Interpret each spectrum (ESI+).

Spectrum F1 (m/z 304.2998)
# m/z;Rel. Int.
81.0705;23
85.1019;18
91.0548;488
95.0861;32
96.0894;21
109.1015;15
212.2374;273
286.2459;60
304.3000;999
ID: [M]+ of C21H38N: Benzododecinium, CCCCCCCCCCCC[N+](C)(C)Cc1ccccc1, or an isomer much like it. Elutes at 10.1 min.
Chance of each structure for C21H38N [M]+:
Benzododecinium, CCCCCCCCCCCC[N+](C)(C)Cc1ccccc1: 0.95
something else: 0.05
Peak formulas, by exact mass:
304.3000 C21H38N+ (precursor)
212.2374 C14H30N+ loss of C7H8
95.0861 C7H11+
91.0548 C7H7+
81.0705 C6H9+

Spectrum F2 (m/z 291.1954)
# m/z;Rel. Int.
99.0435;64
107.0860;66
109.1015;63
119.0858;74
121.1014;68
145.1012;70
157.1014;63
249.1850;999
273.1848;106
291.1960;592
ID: Composition C18H27O3+; not identified further. Elutes at 10.1 min.
Peak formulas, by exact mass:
291.1960 C18H27O3+ (precursor)
273.1848 C18H25O2+ loss of H2O
249.1850 C16H25O2+ loss of C2H2O
157.1014 C12H13+ loss of C6H14O3
119.0858 C9H11+ loss of C9H16O3
109.1015 C8H13+ loss of C10H14O3
107.0860 C8H11+ loss of C10H16O3
99.0435 C5H7O2+ loss of C13H20O

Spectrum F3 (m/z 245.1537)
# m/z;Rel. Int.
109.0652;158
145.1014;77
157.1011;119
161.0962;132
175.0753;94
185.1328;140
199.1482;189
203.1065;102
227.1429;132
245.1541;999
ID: Composition C16H21O2+; not identified further. Elutes at 10.1 min.
Peak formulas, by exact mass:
245.1541 C16H21O2+ (precursor)
227.1429 C16H19O+ loss of H2O
203.1065 C13H15O2+ loss of C3H6
199.1482 C15H19+ loss of CH2O2
185.1328 C14H17+ loss of C2H4O2
175.0753 C11H11O2+ loss of C5H10
161.0962 C11H13O+ loss of C5H8O
157.1011 C12H13+ loss of C4H8O2
109.0652 C7H9O+ loss of C9H12O

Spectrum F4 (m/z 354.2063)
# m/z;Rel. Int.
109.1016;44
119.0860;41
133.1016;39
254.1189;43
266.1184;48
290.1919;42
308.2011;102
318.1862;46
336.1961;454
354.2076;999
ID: Composition C22H28NO3+; not identified further. Elutes at 10.2 min.
Peak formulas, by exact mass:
354.2076 C22H28NO3+ (precursor)
336.1961 C22H26NO2+ loss of H2O
318.1862 C22H24NO+ loss of 2 H2O
308.2011 C21H26NO+ loss of CH2O2
290.1919 C21H24N+ loss of CH2O2 + H2O
266.1184 C17H16NO2+ loss of C5H12O
254.1189 C16H16NO2+ loss of C6H12O
119.0860 C9H11+
109.1016 C8H13+

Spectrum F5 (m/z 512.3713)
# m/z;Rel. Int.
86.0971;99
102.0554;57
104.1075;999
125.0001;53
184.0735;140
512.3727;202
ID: Composition C25H55NO7P+; not identified further. Elutes at 10.2 min.
Peak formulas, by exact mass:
512.3727 C25H55NO7P+ (precursor)
184.0735 C5H15NO4P+
125.0001 C2H6O4P+
104.1075 C5H14NO+
102.0554 C4H8NO2+
86.0971 C5H12N+

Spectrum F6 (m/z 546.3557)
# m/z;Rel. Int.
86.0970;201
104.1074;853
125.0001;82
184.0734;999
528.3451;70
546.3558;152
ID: Fragments are those of a lysophosphatidylcholine. Mass fits LPC 20:3, C28H52NO7P, as [M+H]+. Elutes at 10.2 min.
Peak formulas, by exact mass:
546.3558 C28H53NO7P+ (precursor)
528.3451 C28H51NO6P+ loss of H2O
184.0734 C5H15NO4P+
125.0001 C2H6O4P+
104.1074 C5H14NO+
86.0970 C5H12N+

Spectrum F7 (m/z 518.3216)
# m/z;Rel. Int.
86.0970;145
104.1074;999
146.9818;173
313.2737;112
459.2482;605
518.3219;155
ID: Lipid LPC 16:0 (C24H50NO7P, [M+Na]+), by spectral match. Elutes at 10.2 min.
Peak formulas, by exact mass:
518.3219 C24H50NNaO7P+ (precursor)
146.9818 C2H5NaO4P+
104.1074 C5H14NO+
86.0970 C5H12N+

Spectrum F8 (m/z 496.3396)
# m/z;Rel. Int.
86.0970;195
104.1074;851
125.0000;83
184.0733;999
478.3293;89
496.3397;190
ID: LPC 16:0, C24H50NO7P, [M+H]+; lysophosphatidylcholine by its class-specific fragments. The spectrum gives chain length, not branching or attachment site. Elutes at 10.2 min.
Peak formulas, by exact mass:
496.3397 C24H51NO7P+ (precursor)
184.0733 C5H15NO4P+
125.0000 C2H6O4P+
104.1074 C5H14NO+
86.0970 C5H12N+

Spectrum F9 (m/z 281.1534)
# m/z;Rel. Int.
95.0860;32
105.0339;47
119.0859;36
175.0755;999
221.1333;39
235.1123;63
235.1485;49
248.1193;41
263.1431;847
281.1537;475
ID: Likely formula C19H20O2 ([M+H]+, ion C19H21O2+). Elutes at 10.3 min.
Peak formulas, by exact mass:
281.1537 C19H21O2+ (precursor)
263.1431 C19H19O+ loss of H2O
235.1485 C18H19+ loss of CH2O2
235.1123 C17H15O+ loss of C2H6O
175.0755 C11H11O2+ loss of C8H10
105.0339 C7H5O+ loss of C12H16O

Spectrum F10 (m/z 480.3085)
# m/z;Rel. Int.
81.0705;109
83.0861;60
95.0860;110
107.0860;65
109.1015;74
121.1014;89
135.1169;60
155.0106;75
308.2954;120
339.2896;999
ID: Level 3: LPE 18:1 | C23H46NO7P | [M+H]+. Elutes at 10.3 min.
Peak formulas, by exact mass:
339.2896 C21H39O3+ loss of C2H8NO4P
308.2954 C20H38NO+ loss of C3H9O6P
155.0106 C3H8O5P+
135.1169 C10H15+
109.1015 C8H13+
107.0860 C8H11+
95.0860 C7H11+
83.0861 C6H11+
81.0705 C6H9+

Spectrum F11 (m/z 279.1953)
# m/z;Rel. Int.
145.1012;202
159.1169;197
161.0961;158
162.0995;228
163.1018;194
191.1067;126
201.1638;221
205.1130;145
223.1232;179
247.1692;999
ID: Composition C17H27O3+; not identified further. Elutes at 10.3 min.
Peak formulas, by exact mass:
247.1692 C16H23O2+ loss of CH4O
201.1638 C15H21+ loss of C2H6O3
191.1067 C12H15O2+ loss of C5H12O
161.0961 C11H13O+ loss of C6H14O2
159.1169 C12H15+ loss of C5H12O3

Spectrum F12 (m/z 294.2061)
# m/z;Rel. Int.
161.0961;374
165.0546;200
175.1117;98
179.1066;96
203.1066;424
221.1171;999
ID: Composition C17H28NO3+; not identified further. Elutes at 10.3 min.
Peak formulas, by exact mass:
221.1171 C13H17O3+ loss of C4H11N
179.1066 C11H15O2+ loss of C6H13NO
175.1117 C12H15O+ loss of C5H13NO2
165.0546 C9H9O3+ loss of C8H19N
161.0961 C11H13O+ loss of C6H15NO2

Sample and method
Source given for the study: environmental samples
Instrument: Q Exactive
Study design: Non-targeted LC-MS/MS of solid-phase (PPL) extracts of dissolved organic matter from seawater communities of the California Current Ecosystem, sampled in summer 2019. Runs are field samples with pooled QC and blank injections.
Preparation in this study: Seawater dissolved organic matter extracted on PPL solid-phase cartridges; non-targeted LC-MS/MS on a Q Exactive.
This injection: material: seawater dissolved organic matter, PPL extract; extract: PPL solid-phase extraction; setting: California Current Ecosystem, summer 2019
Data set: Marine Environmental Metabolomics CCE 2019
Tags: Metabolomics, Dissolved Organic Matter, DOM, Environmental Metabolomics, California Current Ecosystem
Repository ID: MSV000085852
